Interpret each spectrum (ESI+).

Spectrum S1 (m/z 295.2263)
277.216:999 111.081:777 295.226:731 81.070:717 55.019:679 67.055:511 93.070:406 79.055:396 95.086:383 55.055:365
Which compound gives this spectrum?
The ion is C18H31O3+. (p = 1.00). Energy setting: 27.5.
Annotated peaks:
55.019 = C3H3O+
55.055 = C4H7+
67.055 = C5H7+
79.055 = C6H7+
81.070 = C6H9+
93.070 = C7H9+
95.086 = C7H11+
111.081 = C7H11O+
277.216 = C18H29O2+
295.226 = C18H31O3+ precursor

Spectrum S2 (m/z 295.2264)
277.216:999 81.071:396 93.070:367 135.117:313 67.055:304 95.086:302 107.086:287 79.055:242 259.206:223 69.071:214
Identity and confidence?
The ion is C18H31O3+. (p = 1.00). Energy setting: 27.5.
Annotated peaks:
67.055 = C5H7+
69.071 = C5H9+
79.055 = C6H7+
81.071 = C6H9+
93.070 = C7H9+
95.086 = C7H11+
107.086 = C8H11+
135.117 = C10H15+
259.206 = C18H27O+
277.216 = C18H29O2+

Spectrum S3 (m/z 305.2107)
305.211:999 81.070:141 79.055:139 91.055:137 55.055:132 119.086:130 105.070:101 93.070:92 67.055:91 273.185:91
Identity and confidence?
The ion is C19H29O3+. (p = 1.00). Energy setting: 27.5.
Annotated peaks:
55.055 = C4H7+
67.055 = C5H7+
79.055 = C6H7+
81.070 = C6H9+
91.055 = C7H7+
93.070 = C7H9+
105.070 = C8H9+
119.086 = C9H11+
273.185 = C18H25O2+
305.211 = C19H29O3+ precursor

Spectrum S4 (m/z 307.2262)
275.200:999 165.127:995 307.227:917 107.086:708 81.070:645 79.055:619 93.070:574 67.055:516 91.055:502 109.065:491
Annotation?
The ion is C19H31O3+. (p = 1.00). Energy setting: 27.5.
Annotated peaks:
67.055 = C5H7+
79.055 = C6H7+
81.070 = C6H9+
91.055 = C7H7+
93.070 = C7H9+
107.086 = C8H11+
109.065 = C7H9O+
165.127 = C11H17O+
275.200 = C18H27O2+
307.227 = C19H31O3+ precursor

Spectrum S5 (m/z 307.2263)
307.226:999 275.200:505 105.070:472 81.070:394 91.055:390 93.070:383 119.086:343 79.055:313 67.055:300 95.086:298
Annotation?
The ion is C19H31O3+. (p = 1.00). Energy setting: 27.5.
Annotated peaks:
67.055 = C5H7+
79.055 = C6H7+
81.070 = C6H9+
91.055 = C7H7+
93.070 = C7H9+
95.086 = C7H11+
105.070 = C8H9+
119.086 = C9H11+
275.200 = C18H27O2+
307.226 = C19H31O3+ precursor
Possible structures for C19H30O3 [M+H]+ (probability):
CCC=CCC1C(=O)C=CC1CCCCCCCC(=O)OC, p=0.10
something else, p=0.90

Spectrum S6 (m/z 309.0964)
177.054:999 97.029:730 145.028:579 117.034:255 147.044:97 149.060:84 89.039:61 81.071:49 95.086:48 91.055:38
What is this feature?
The ion is C15H17O7+. Class: Cinnamic acids and derivatives. (p = 0.99). Energy setting: 27.5.
Annotated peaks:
81.071 = C6H9+
89.039 = C7H5+
95.086 = C7H11+
97.029 = C5H5O2+
117.034 = C8H5O+
145.028 = C9H5O2+
147.044 = C9H7O2+
149.060 = C9H9O2+
177.054 = C10H9O3+

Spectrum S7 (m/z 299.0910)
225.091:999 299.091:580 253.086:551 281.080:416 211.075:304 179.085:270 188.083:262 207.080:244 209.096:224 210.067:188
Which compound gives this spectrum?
The ion is C17H15O5+. (p = 1.00). Energy setting: 27.5.
Annotated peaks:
179.085 = C14H11+
188.083 = C12H12O2+•
207.080 = C15H11O+
209.096 = C15H13O+
210.067 = C14H10O2+•
211.075 = C14H11O2+
225.091 = C15H13O2+
253.086 = C16H13O3+
281.080 = C17H13O4+
299.091 = C17H15O5+ precursor

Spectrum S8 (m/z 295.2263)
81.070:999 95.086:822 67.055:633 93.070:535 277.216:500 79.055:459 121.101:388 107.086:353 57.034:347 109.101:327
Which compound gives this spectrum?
The ion is C18H31O3+. (p = 1.00). Energy setting: 27.5.
Annotated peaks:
57.034 = C3H5O+
67.055 = C5H7+
79.055 = C6H7+
81.070 = C6H9+
93.070 = C7H9+
95.086 = C7H11+
107.086 = C8H11+
109.101 = C8H13+
121.101 = C9H13+
277.216 = C18H29O2+

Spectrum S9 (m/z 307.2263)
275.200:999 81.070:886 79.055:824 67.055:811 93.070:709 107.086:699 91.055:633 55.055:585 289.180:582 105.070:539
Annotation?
The ion is C19H31O3+. (p = 1.00). Energy setting: 27.5.
Annotated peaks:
55.055 = C4H7+
67.055 = C5H7+
79.055 = C6H7+
81.070 = C6H9+
91.055 = C7H7+
93.070 = C7H9+
105.070 = C8H9+
107.086 = C8H11+
275.200 = C18H27O2+
Possible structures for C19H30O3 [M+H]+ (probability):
CCC=CCC1C(=O)C=CC1CCCCCCCC(=O)OC, p=0.10
something else, p=0.90

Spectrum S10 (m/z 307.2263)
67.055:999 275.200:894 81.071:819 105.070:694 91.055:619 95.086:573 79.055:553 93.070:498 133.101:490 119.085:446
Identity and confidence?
The ion is C19H31O3+. (p = 1.00). Energy setting: 27.5.
Annotated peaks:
67.055 = C5H7+
79.055 = C6H7+
81.071 = C6H9+
91.055 = C7H7+
93.070 = C7H9+
95.086 = C7H11+
105.070 = C8H9+
119.085 = C9H11+
133.101 = C10H13+
275.200 = C18H27O2+
Possible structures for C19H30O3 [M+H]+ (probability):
CCC=CCC1C(=O)C=CC1CCCCCCCC(=O)OC, p=0.10
something else, p=0.90

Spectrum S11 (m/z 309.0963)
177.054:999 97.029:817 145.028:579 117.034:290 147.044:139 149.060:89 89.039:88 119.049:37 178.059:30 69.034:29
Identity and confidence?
The ion is C15H17O7+. Class: Cinnamic acids and derivatives. (p = 0.99). Energy setting: 27.5.
Annotated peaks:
89.039 = C7H5+
97.029 = C5H5O2+
117.034 = C8H5O+
145.028 = C9H5O2+
147.044 = C9H7O2+
149.060 = C9H9O2+
177.054 = C10H9O3+

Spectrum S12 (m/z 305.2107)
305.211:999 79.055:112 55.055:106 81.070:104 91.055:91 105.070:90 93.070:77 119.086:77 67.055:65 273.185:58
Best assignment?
The ion is C19H29O3+. (p = 1.00). Energy setting: 27.5.
Annotated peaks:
55.055 = C4H7+
67.055 = C5H7+
79.055 = C6H7+
81.070 = C6H9+
91.055 = C7H7+
93.070 = C7H9+
105.070 = C8H9+
119.086 = C9H11+
273.185 = C18H25O2+
305.211 = C19H29O3+ precursor

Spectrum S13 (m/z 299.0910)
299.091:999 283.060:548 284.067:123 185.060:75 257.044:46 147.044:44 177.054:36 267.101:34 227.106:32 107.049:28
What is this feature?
Likely formula C17H14O5 ([M+H]+, ion C17H15O5+). (p = 0.83). Energy setting: 27.5.
Annotated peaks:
107.049 = C7H7O+
147.044 = C9H7O2+
177.054 = C10H9O3+
185.060 = C12H9O2+
227.106 = C15H15O2+
257.044 = C14H9O5+
283.060 = C16H11O5+
299.091 = C17H15O5+ precursor

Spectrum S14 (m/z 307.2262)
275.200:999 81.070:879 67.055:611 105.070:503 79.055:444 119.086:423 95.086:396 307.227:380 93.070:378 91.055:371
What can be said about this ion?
The ion is C19H31O3+. (p = 1.00). Energy setting: 27.5.
Annotated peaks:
67.055 = C5H7+
79.055 = C6H7+
81.070 = C6H9+
91.055 = C7H7+
93.070 = C7H9+
95.086 = C7H11+
105.070 = C8H9+
119.086 = C9H11+
275.200 = C18H27O2+
307.227 = C19H31O3+ precursor
Possible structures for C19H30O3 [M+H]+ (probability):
CCC=CCC1C(=O)C=CC1CCCCCCCC(=O)OC, p=0.10
something else, p=0.90

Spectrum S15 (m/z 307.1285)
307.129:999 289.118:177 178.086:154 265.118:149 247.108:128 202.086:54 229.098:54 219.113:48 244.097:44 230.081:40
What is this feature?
The ion is C15H19N2O5+. (p = 0.98). Energy setting: 27.5.
Annotated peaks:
178.086 = C10H12NO2+
202.086 = C12H12NO2+
219.113 = C12H15N2O2+
229.098 = C13H13N2O2+
230.081 = C13H12NO3+
244.097 = C14H14NO3+
247.108 = C13H15N2O3+
265.118 = C13H17N2O4+
289.118 = C15H17N2O4+
307.129 = C15H19N2O5+ precursor

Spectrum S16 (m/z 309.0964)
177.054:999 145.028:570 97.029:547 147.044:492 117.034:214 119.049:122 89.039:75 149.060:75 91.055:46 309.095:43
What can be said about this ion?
The ion is C15H17O7+. Class: Cinnamic acids and derivatives. (p = 0.99). Energy setting: 27.5.
Annotated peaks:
89.039 = C7H5+
91.055 = C7H7+
97.029 = C5H5O2+
117.034 = C8H5O+
119.049 = C8H7O+
145.028 = C9H5O2+
147.044 = C9H7O2+
149.060 = C9H9O2+
177.054 = C10H9O3+
309.095 = C15H17O7+ precursor

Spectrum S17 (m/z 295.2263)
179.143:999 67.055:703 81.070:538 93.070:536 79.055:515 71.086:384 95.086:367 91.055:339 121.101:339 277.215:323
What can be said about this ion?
Likely formula C18H30O3 ([M+H]+, ion C18H31O3+). (p = 0.74). Energy setting: 27.5.
Annotated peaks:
67.055 = C5H7+
71.086 = C5H11+
79.055 = C6H7+
81.070 = C6H9+
91.055 = C7H7+
93.070 = C7H9+
95.086 = C7H11+
121.101 = C9H13+
179.143 = C12H19O+
277.215 = C18H29O2+

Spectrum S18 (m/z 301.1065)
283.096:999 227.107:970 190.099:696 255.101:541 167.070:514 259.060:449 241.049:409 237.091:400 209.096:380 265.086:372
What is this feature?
Likely formula C17H16O5 ([M+H]+, ion C17H17O5+). (p = 0.84). Energy setting: 27.5.
Annotated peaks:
167.070 = C9H11O3+
190.099 = C12H14O2+•
209.096 = C15H13O+
227.107 = C15H15O2+
237.091 = C16H13O2+
241.049 = C14H9O4+
255.101 = C16H15O3+
259.060 = C14H11O5+
265.086 = C17H13O3+
283.096 = C17H15O4+
Possible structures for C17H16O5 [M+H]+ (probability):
CC1=CCCC23OC2CC(OC3=O)C2=C(C1)C(=O)C=CC2=O, p=0.07
CCCC1OC(C)=Cc2cc3c(c(O)c21)C(=O)C=C(O)C3=O (in silico), p=0.07
CC12CCCC3(COC1=O)C1=C(C=CC23)C(O)=CC(=O)C1=O, p=0.07
something else, p=0.79

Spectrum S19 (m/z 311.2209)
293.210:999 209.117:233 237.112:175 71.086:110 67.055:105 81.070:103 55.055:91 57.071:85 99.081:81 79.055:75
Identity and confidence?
The ion is C18H31O4+. (p = 1.00). Energy setting: 27.5.
Annotated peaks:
55.055 = C4H7+
57.071 = C4H9+
67.055 = C5H7+
71.086 = C5H11+
79.055 = C6H7+
81.070 = C6H9+
99.081 = C6H11O+
209.117 = C12H17O3+
293.210 = C18H29O3+

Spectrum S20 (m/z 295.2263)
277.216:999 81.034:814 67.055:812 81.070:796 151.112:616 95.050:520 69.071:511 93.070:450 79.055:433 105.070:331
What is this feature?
The ion is C18H31O3+. (p = 1.00). Energy setting: 27.5.
Annotated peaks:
67.055 = C5H7+
69.071 = C5H9+
79.055 = C6H7+
81.034 = C5H5O+
81.070 = C6H9+
93.070 = C7H9+
95.050 = C6H7O+
105.070 = C8H9+
151.112 = C10H15O+
277.216 = C18H29O2+

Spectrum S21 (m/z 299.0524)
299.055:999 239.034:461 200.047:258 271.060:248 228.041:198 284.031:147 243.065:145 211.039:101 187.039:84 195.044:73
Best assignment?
Unknown. Energy setting: 27.5.

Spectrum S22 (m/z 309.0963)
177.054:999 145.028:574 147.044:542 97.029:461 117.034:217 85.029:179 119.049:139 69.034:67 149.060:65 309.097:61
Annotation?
The ion is C15H17O7+. Class: Cinnamic acids and derivatives. (p = 0.99). Energy setting: 27.5.
Annotated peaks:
69.034 = C4H5O+
85.029 = C4H5O2+
97.029 = C5H5O2+
117.034 = C8H5O+
119.049 = C8H7O+
145.028 = C9H5O2+
147.044 = C9H7O2+
149.060 = C9H9O2+
177.054 = C10H9O3+
309.097 = C15H17O7+ precursor

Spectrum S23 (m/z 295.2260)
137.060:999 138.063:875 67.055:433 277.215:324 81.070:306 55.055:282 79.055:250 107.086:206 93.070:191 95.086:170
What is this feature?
The ion is C18H31O3+. (p = 1.00). Energy setting: 27.5.
Annotated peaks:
55.055 = C4H7+
67.055 = C5H7+
79.055 = C6H7+
81.070 = C6H9+
93.070 = C7H9+
95.086 = C7H11+
107.086 = C8H11+
137.060 = C8H9O2+
277.215 = C18H29O2+

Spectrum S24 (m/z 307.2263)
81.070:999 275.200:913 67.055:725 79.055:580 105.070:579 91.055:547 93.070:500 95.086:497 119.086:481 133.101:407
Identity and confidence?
The ion is C19H31O3+. (p = 1.00). Energy setting: 27.5.
Annotated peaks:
67.055 = C5H7+
79.055 = C6H7+
81.070 = C6H9+
91.055 = C7H7+
93.070 = C7H9+
95.086 = C7H11+
105.070 = C8H9+
119.086 = C9H11+
133.101 = C10H13+
275.200 = C18H27O2+
Possible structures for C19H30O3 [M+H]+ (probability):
CCC=CCC1C(=O)C=CC1CCCCCCCC(=O)OC, p=0.10
something else, p=0.90

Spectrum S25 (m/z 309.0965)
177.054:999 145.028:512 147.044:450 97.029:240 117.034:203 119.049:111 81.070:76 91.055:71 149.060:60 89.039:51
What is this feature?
The ion is C15H17O7+. Class: Cinnamic acids and derivatives. (p = 0.99). Energy setting: 27.5.
Annotated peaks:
81.070 = C6H9+
89.039 = C7H5+
91.055 = C7H7+
97.029 = C5H5O2+
117.034 = C8H5O+
119.049 = C8H7O+
145.028 = C9H5O2+
147.044 = C9H7O2+
149.060 = C9H9O2+
177.054 = C10H9O3+
Possible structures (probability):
5-O-(trans-feruloyl)-arabinofuranose, COc1cc(C=CC(=O)OCC2OC(O)C(O)C2O)ccc1O as [M+H-H2O]+, p=0.21
COc1cc(C=CC(=O)OCC2OC(=O)CC2O)ccc1O as [M+H]+, p=0.04
something else, p=0.75

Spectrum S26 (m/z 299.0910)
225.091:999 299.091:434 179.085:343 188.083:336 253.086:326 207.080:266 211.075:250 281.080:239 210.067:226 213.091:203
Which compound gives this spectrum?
The ion is C17H15O5+. (p = 1.00). Energy setting: 27.5.
Annotated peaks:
179.085 = C14H11+
188.083 = C12H12O2+•
207.080 = C15H11O+
210.067 = C14H10O2+•
211.075 = C14H11O2+
213.091 = C14H13O2+
225.091 = C15H13O2+
253.086 = C16H13O3+
281.080 = C17H13O4+
299.091 = C17H15O5+ precursor

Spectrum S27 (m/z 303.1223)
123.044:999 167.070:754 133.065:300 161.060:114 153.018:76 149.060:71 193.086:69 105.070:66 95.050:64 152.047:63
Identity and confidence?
Likely formula C17H18O5 ([M+H]+, ion C17H19O5+). (p = 0.94). Energy setting: 27.5.
Annotated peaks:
95.050 = C6H7O+
105.070 = C8H9+
123.044 = C7H7O2+
133.065 = C9H9O+
149.060 = C9H9O2+
153.018 = C7H5O4+
161.060 = C10H9O2+
167.070 = C9H11O3+
193.086 = C11H13O3+
Possible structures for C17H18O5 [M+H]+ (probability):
COc1ccc(C2COc3cc(O)ccc3C2)c(OC)c1O, p=0.16
3-(2-Hydroxy-3,4-dimethoxyphenyl)-7-chromanol, COc1ccc(C2COc3cc(O)ccc3C2)c(O)c1OC, p=0.06
Sphaerosin, COc1c(O)ccc(C2COc3cc(O)ccc3C2)c1OC, p=0.04
something else, p=0.74

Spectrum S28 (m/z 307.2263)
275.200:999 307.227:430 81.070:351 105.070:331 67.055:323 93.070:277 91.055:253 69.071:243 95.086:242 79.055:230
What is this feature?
The ion is C19H31O3+. (p = 1.00). Energy setting: 27.5.
Annotated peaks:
67.055 = C5H7+
69.071 = C5H9+
79.055 = C6H7+
81.070 = C6H9+
91.055 = C7H7+
93.070 = C7H9+
95.086 = C7H11+
105.070 = C8H9+
275.200 = C18H27O2+
307.227 = C19H31O3+ precursor
Possible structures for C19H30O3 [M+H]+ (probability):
CCC=CCC1C(=O)C=CC1CCCCCCCC(=O)OC, p=0.10
something else, p=0.90

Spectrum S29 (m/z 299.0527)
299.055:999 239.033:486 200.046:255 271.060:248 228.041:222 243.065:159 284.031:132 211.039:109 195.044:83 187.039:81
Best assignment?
Unknown. Energy setting: 27.5.

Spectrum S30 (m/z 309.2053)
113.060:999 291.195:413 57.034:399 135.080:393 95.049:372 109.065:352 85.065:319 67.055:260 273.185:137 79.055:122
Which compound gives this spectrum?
The ion is C18H29O4+. (p = 0.97). Energy setting: 27.5.
Annotated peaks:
57.034 = C3H5O+
67.055 = C5H7+
79.055 = C6H7+
85.065 = C5H9O+
95.049 = C6H7O+
109.065 = C7H9O+
113.060 = C6H9O2+
135.080 = C9H11O+
273.185 = C18H25O2+
291.195 = C18H27O3+
Possible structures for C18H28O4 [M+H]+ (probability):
9-L1-PhytoP (LMFA02030005), CCC1=C(C=CC(O)CCCCCCCC(=O)O)CCC1=O, p=0.11
something else, p=0.89

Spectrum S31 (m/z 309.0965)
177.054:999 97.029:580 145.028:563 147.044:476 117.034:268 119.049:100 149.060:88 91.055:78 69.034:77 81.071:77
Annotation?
The ion is C15H17O7+. Class: Cinnamic acids and derivatives. (p = 0.99). Energy setting: 27.5.
Annotated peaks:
69.034 = C4H5O+
81.071 = C6H9+
91.055 = C7H7+
97.029 = C5H5O2+
117.034 = C8H5O+
119.049 = C8H7O+
145.028 = C9H5O2+
147.044 = C9H7O2+
149.060 = C9H9O2+
177.054 = C10H9O3+
Possible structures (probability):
5-O-(trans-feruloyl)-arabinofuranose, COc1cc(C=CC(=O)OCC2OC(O)C(O)C2O)ccc1O as [M+H-H2O]+, p=0.21
COc1cc(C=CC(=O)OCC2OC(=O)CC2O)ccc1O as [M+H]+, p=0.04
something else, p=0.75

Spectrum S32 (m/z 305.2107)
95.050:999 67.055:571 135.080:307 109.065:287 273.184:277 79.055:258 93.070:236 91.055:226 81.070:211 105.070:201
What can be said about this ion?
The ion is C19H29O3+. (p = 0.99). Energy setting: 27.5.
Annotated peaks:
67.055 = C5H7+
79.055 = C6H7+
81.070 = C6H9+
91.055 = C7H7+
93.070 = C7H9+
95.050 = C6H7O+
105.070 = C8H9+
109.065 = C7H9O+
135.080 = C9H11O+
273.184 = C18H25O2+
Possible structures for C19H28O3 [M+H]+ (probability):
CCC#CCC1C(=O)C=CC1CCCCCCCC(=O)OC, p=0.10
methyl 12-hexa-1,3-dienoxydodeca-6,9,11-trienoate, CCC=CC=COC=CC=CCC=CCCCCC(=O)OC, p=0.04
something else, p=0.86

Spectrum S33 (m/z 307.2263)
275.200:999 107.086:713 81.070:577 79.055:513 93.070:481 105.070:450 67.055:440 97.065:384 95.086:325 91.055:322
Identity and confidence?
The ion is C19H31O3+. (p = 1.00). Energy setting: 27.5.
Annotated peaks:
67.055 = C5H7+
79.055 = C6H7+
81.070 = C6H9+
91.055 = C7H7+
93.070 = C7H9+
95.086 = C7H11+
97.065 = C6H9O+
105.070 = C8H9+
107.086 = C8H11+
275.200 = C18H27O2+

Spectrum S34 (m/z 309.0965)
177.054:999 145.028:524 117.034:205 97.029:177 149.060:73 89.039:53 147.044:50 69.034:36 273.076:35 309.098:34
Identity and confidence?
The ion is C15H17O7+. Class: Cinnamic acids and derivatives. (p = 0.99). Energy setting: 27.5.
Annotated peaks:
89.039 = C7H5+
97.029 = C5H5O2+
117.034 = C8H5O+
145.028 = C9H5O2+
147.044 = C9H7O2+
149.060 = C9H9O2+
177.054 = C10H9O3+
309.098 = C15H17O7+ precursor

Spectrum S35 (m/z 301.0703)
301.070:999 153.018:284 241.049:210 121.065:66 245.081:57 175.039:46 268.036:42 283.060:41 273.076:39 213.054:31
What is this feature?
The ion is C16H13O6+. (p = 1.00). Energy setting: 27.5.
Annotated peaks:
121.065 = C8H9O+
153.018 = C7H5O4+
175.039 = C10H7O3+
213.054 = C13H9O3+
241.049 = C14H9O4+
245.081 = C14H13O4+
268.036 = C15H8O5+•
273.076 = C15H13O5+
283.060 = C16H11O5+
301.070 = C16H13O6+ precursor

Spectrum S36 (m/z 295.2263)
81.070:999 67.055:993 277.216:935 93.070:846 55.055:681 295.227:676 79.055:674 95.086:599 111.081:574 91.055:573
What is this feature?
The ion is C18H31O3+. (p = 1.00). Energy setting: 27.5.
Annotated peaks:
55.055 = C4H7+
67.055 = C5H7+
79.055 = C6H7+
81.070 = C6H9+
91.055 = C7H7+
93.070 = C7H9+
95.086 = C7H11+
111.081 = C7H11O+
277.216 = C18H29O2+
295.227 = C18H31O3+ precursor

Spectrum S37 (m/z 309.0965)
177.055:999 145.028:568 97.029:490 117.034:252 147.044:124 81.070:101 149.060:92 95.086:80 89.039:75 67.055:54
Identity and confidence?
The ion is C15H17O7+. Class: Cinnamic acids and derivatives. (p = 0.99). Energy setting: 27.5.
Annotated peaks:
67.055 = C5H7+
81.070 = C6H9+
89.039 = C7H5+
95.086 = C7H11+
97.029 = C5H5O2+
117.034 = C8H5O+
145.028 = C9H5O2+
147.044 = C9H7O2+
149.060 = C9H9O2+
177.055 = C10H9O3+
Possible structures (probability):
5-O-(trans-feruloyl)-arabinofuranose, COc1cc(C=CC(=O)OCC2OC(O)C(O)C2O)ccc1O as [M+H-H2O]+, p=0.21
COc1cc(C=CC(=O)OCC2OC(=O)CC2O)ccc1O as [M+H]+, p=0.04
something else, p=0.75

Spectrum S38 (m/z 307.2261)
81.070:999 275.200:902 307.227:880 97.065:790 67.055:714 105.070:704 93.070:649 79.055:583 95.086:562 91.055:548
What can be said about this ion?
The ion is C19H31O3+. (p = 1.00). Energy setting: 27.5.
Annotated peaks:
67.055 = C5H7+
79.055 = C6H7+
81.070 = C6H9+
91.055 = C7H7+
93.070 = C7H9+
95.086 = C7H11+
97.065 = C6H9O+
105.070 = C8H9+
275.200 = C18H27O2+
307.227 = C19H31O3+ precursor
Possible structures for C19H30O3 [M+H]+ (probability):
CCC=CCC1C(=O)C=CC1CCCCCCCC(=O)OC, p=0.10
something else, p=0.90
